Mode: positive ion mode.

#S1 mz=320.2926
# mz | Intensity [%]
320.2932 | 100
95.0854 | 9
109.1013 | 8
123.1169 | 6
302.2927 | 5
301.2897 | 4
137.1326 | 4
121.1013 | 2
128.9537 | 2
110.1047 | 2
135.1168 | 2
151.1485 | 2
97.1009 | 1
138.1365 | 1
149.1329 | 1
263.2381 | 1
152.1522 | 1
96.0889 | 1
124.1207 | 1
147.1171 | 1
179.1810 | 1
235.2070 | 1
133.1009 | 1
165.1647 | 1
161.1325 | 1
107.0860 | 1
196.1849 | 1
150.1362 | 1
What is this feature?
The ion is C19H39NNaO+. Another ion of the same compound would help confirm this. Retention 1896 s.
Peak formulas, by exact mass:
  320.2932 precursor
  165.1647 C12H21+
  151.1485 C11H19+
  149.1329 C11H17+
  137.1326 C10H17+
  135.1168 C10H15+
  123.1169 C9H15+
  121.1013 C9H13+
  109.1013 C8H13+
  107.0860 C8H11+
  97.1009 C7H13+
  95.0854 C7H11+

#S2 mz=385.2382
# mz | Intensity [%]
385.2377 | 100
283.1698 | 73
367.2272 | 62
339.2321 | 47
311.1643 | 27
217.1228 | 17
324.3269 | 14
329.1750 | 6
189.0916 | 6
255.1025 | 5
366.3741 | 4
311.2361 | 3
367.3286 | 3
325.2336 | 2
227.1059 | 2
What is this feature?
The ion is C24H33O4+. Retention 1955 s.
Peak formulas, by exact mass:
  385.2377 precursor
  367.2272 C24H31O3+ loss of H2O
  339.2321 C23H31O2+ loss of CH2O2
  329.1750 C20H25O4+ loss of C4H8
  311.1643 C20H23O3+ loss of C4H10O
  283.1698 C19H23O2+
  255.1025 C16H15O3+
  217.1228 C14H17O2+
  189.0916 C12H13O2+

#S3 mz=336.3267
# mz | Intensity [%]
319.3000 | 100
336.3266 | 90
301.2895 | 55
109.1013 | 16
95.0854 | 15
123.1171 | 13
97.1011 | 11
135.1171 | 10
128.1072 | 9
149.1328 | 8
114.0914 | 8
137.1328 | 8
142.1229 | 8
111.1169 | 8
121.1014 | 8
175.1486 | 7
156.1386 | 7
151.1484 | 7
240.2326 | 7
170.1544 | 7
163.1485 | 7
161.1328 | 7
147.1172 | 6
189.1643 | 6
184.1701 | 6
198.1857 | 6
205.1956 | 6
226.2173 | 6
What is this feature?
The ion is C22H42NO+. Retention 1891 s.
Peak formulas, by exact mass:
  336.3266 precursor
  319.3000 C22H39O+ loss of NH3
  301.2895 C22H37+ loss of H2O + NH3
  240.2326 C15H30NO+ loss of C7H12
  226.2173 C14H28NO+
  205.1956 C15H25+
  198.1857 C12H24NO+
  184.1701 C11H22NO+
  175.1486 C13H19+
  170.1544 C10H20NO+
  163.1485 C12H19+
  161.1328 C12H17+
  156.1386 C9H18NO+
  151.1484 C11H19+
  149.1328 C11H17+
  147.1172 C11H15+
  142.1229 C8H16NO+
  137.1328 C10H17+
  135.1171 C10H15+
  128.1072 C7H14NO+
  123.1171 C9H15+
  121.1014 C9H13+
  114.0914 C6H12NO+
  111.1169 C8H15+
  109.1013 C8H13+
  97.1011 C7H13+
  95.0854 C7H11+

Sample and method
Species: Homo sapiens
Instrument: LTQ Orbitrap Velos
Treatment: mock infection (no virus)
Method: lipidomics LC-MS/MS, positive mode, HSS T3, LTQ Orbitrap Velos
Material: primary lung fibroblasts
Time: 12 h
Study: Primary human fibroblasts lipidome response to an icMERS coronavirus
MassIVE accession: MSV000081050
